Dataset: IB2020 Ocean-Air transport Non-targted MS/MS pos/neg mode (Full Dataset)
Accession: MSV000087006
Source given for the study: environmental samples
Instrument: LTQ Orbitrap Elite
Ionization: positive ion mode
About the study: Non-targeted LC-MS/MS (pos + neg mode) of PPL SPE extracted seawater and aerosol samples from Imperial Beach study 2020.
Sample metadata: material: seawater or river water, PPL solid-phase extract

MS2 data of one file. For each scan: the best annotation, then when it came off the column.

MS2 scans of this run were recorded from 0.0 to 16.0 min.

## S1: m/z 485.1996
• 485.1999;100 (C21H34NaO11+ precursor)
• 295.1139;57 (C13H20NaO6+ (C8H14O5 lost))
• 299.1090;41 (C12H20NaO7+ (C9H14O4 lost))
• 381.1506;36 (C17H26NaO8+ (C4H8O3 lost))
• 209.0777;15 (C9H14NaO4+)
• 385.1452;14 (C16H26NaO9+ (C5H8O2 lost))
• 213.0726;13 (C8H14NaO5+)
• 195.0623;11 (C8H12NaO4+)
• 281.0985;7 (C12H18NaO6+)
• 135.0796;3 (C9H11O+)
• 441.2234;3
• 467.2023;3
• 149.0950;3 (C10H13O+)
Assignment: C21H34NaO11+; most likely C21H34O11 as [M+Na]+. No structure assigned. Class: Carboxylic acids and derivatives. RT 7.5 min.
Chance of each structure for C21H34O11 [M+Na]+: COC(=O)CC(C)OC(=O)CC(C)OC(=O)CC(C)OC(=O)CC(C)OC(=O)CC(C)O (in silico) (0.23); other (0.77)

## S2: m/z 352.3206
• 352.3199;100 (C22H42NO2+ precursor)
• 212.2364;45 (C14H30N+ (C8H12O2 lost))
• 139.0747;15 (C8H11O2+)
• 111.0798;12 (C7H11O+)
• 58.0647;9 (C3H8N+)
Assignment: C22H42NO2+; most likely C22H42NO2 as [M]+. No structure assigned. RT 8.9 min.

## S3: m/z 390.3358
• 373.3088;100 (C25H41O2+ (NH3 lost))
• 390.3369;26 (C25H44NO2+ precursor)
• 149.1320;25 (C11H17+)
• 163.1479;19 (C12H19+)
• 323.2728;19 (C24H35+ (CH9NO2 lost))
• 135.1167;19 (C10H15+)
• 209.1530;17 (C13H21O2+ (C12H23N lost))
• 263.1983;14 (C17H27O2+ (C8H17N lost))
• 341.2821;13 (C24H37O+ (CH7NO lost))
• 217.1947;12 (C16H25+ (C9H19NO2 lost))
• 203.1790;12 (C15H23+ (C10H21NO2 lost))
• 95.0853;11 (C7H11+)
• 177.1633;11 (C13H21+)
• 109.1006;10 (C8H13+)
• 121.1002;10 (C9H13+)
• 358.2004;9
• 151.1111;9 (C10H15O+)
• 277.2151;9 (C18H29O2+ (C7H15N lost))
• 223.1682;9 (C14H23O2+ (C11H21N lost))
• 383.9976;9
• 177.1272;8 (C12H17O+)
• 189.1631;7 (C14H21+)
• 195.1378;7 (C12H19O2+ (C13H25N lost))
• 81.0694;6 (C6H9+)
• 115.0746;5 (C6H11O2+)
• 123.1162;5 (C9H15+)
• 245.2265;5
• 147.1171;5 (C11H15+)
• 237.1838;5 (C15H25O2+ (C10H19N lost))
• 191.1433;5
• 330.2076;5
• 240.2673;5 (C16H34N+ (C9H10O2 lost))
• 372.2160;5
• 167.1061;5 (C10H15O2+)
• 107.0848;4 (C8H11+)
• 207.1361;4
Assignment: The ion is C25H44NO2+. Class: Steroids and steroid derivatives. RT 8.5 min.

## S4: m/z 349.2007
• 349.2006;100 (C20H29O5+ precursor)
• 331.1896;14 (C20H27O4+ (H2O lost))
• 303.1959;9
• 285.1841;9 (C19H25O2+ (CH2O2 + H2O lost))
• 271.1691;7 (C18H23O2+ (C2H6O3 lost))
• 203.1058;7 (C13H15O2+ (C7H14O3 lost))
• 289.1786;7 (C18H25O3+ (C2H4O2 lost))
• 257.1530;6 (C17H21O2+ (C3H8O3 lost))
• 313.1788;6 (C20H25O3+ (2 H2O lost))
• 271.1317;6 (C17H19O3+ (C3H10O2 lost))
• 289.1399;5
• 257.1169;5
• 243.1377;5 (C16H19O2+ (C4H10O3 lost))
• 221.1153;5
• 317.1382;5
• 159.1168;4 (C12H15+ (C8H14O5 lost))
• 299.1637;4 (C19H23O3+ (CH6O2 lost))
• 317.1722;4 (C19H25O4+ (CH4O lost))
• 121.1010;4 (C9H13+)
• 275.1449;4
• 133.1003;4 (C10H13+)
• 119.0847;4 (C9H11+)
• 145.1010;4 (C11H13+)
• 215.1425;4 (C15H19O+ (C5H10O4 lost))
• 187.1117;3 (C13H15O+ (C7H14O4 lost))
• 161.0955;3 (C11H13O+ (C9H16O4 lost))
• 229.1214;3 (C15H17O2+ (C5H12O3 lost))
• 205.1221;3 (C13H17O2+ (C7H12O3 lost))
• 213.1272;3 (C15H17O+ (C5H12O4 lost))
• 95.0855;3 (C7H11+)
• 313.1427;3
• 175.1113;3 (C12H15O+ (C8H14O4 lost))
• 151.0750;3 (C9H11O2+ (C11H18O3 lost))
• 177.0905;3 (C11H13O2+ (C9H16O3 lost))
• 215.1063;3 (C14H15O2+ (C6H14O3 lost))
• 261.1479;3 (C16H21O3+ (C4H8O2 lost))
Assignment: C20H29O5+; most likely C20H28O5 as [M+H]+. No structure assigned. RT 7.7 min.

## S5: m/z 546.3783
• 546.3765;100 (C32H52NO6+ precursor)
• 236.1483;10 (C10H22NO5+)
• 144.1013;3 (C7H14NO2+)
• 100.1115;3 (C6H14N+)
• 237.1516;2
• 162.1118;2 (C7H16NO3+)
• 218.1379;1 (C10H20NO4+)
• 528.3654;1 (C32H50NO5+ (H2O lost))
• 385.2732;1 (C25H37O3+ (C7H15NO3 lost))
Assignment: lyso-DGTS or lyso-DGTA betaine lipid; LDGTS 22:6; C32H51NO6; [M+H]+. RT 8.9 min.

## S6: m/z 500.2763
• 359.2563;100 (C23H35O3+ (C2H8NO4P lost))
• 131.0846;20 (C10H11+)
• 119.0849;17 (C9H11+)
• 129.0540;16 (C6H9O3+)
• 93.0693;15 (C7H9+)
• 95.0848;15 (C7H11+)
• 133.1004;15 (C10H13+)
• 201.1627;15 (C15H21+)
• 117.0691;14 (C9H9+)
• 107.0848;13 (C8H11+)
• 91.0534;13 (C7H7+)
• 145.1004;12 (C11H13+)
• 81.0693;12 (C6H9+)
• 159.1159;12 (C12H15+)
• 121.1006;12 (C9H13+)
• 105.0693;10 (C8H9+)
• 147.1158;9 (C11H15+)
• 79.0536;8 (C6H7+)
• 129.0686;8 (C10H9+)
• 109.1003;7 (C8H13+)
• 173.1316;7 (C13H17+)
• 67.0537;7 (C5H7+)
• 328.2628;7 (C22H34NO+ (C3H9O6P lost))
• 143.0850;7 (C11H11+)
• 135.1157;7 (C10H15+)
• 185.1313;6 (C14H17+)
• 161.1318;6 (C12H17+)
• 89.0589;6
• 97.0639;6 (C6H9O+)
• 133.0855;5
• 197.1310;5 (C15H17+)
• 171.1154;5 (C13H15+)
• 157.0996;5 (C12H13+)
• 441.2341;5
• 199.1463;4 (C15H19+)
• 187.1469;4 (C14H19+)
Assignment: LPE 20:5, C25H42NO7P, [M+H]+; lysophosphatidylethanolamine by its class-specific fragments. The chain is known only by its carbons and double bonds. RT 8.6 min.

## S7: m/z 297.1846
• 297.1852;100 (C20H25O2+ precursor)
• 251.1794;10 (C19H23+ (CH2O2 lost))
• 279.1749;7
• 237.1641;6
• 237.1281;6
• 119.0851;4 (C9H11+ (C11H14O2 lost))
• 279.1030;4
• 253.1948;4 (C19H25+ (CO2 lost))
• 209.1321;4 (C16H17+ (C4H8O2 lost))
• 279.1345;3
• 255.1376;3 (C17H19O2+ (C3H6 lost))
• 269.1896;3 (C19H25O+ (CO lost))
• 223.1120;3
• 159.1164;3 (C12H15+ (C8H10O2 lost))
• 251.1445;3
• 241.1226;2
• 195.1159;2 (C15H15+ (C5H10O2 lost))
• 133.1008;2 (C10H13+ (C10H12O2 lost))
• 269.1539;2
• 183.1162;2 (C14H15+ (C6H10O2 lost))
• 197.1320;2 (C15H17+ (C5H8O2 lost))
• 157.1006;2 (C12H13+ (C8H12O2 lost))
• 171.1162;2 (C13H15+ (C7H10O2 lost))
• 211.1122;2
• 187.1116;2 (C13H15O+ (C7H10O lost))
• 229.1232;2
• 141.0535;2
• 145.1014;2 (C11H13+ (C9H12O2 lost))
• 237.0919;2
• 211.1484;2
• 223.1492;2
• 265.1222;2
• 205.1221;1 (C13H17O2+ (C7H8 lost))
• 173.0961;1 (C12H13O+ (C8H12O lost))
• 177.0911;1 (C11H13O2+ (C9H12 lost))
• 227.1062;1 (C15H15O2+ (C5H10 lost))
Assignment: The ion is C20H25O2+. RT 8.0 min.

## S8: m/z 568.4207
• 568.4188;100 (C32H58NO7+ precursor)
• 550.4080;44 (C32H56NO6+ (H2O lost))
• 326.2314;17 (C18H32NO4+)
• 532.3986;12 (C32H54NO5+ (2 H2O lost))
• 170.1169;11 (C9H16NO2+)
• 470.3004;8
• 298.2364;5 (C17H32NO3+)
• 480.3669;5 (C28H50NO5+ (C4H8O2 lost))
• 308.2208;4 (C18H30NO3+)
• 462.3561;4 (C28H48NO4+ (C4H10O3 lost))
• 316.1670;4
• 280.2265;2 (C17H30NO2+)
• 444.3466;2
• 238.1796;2 (C14H24NO2+)
Assignment: Tentative composition C32H58NO7+. RT 7.7 min.
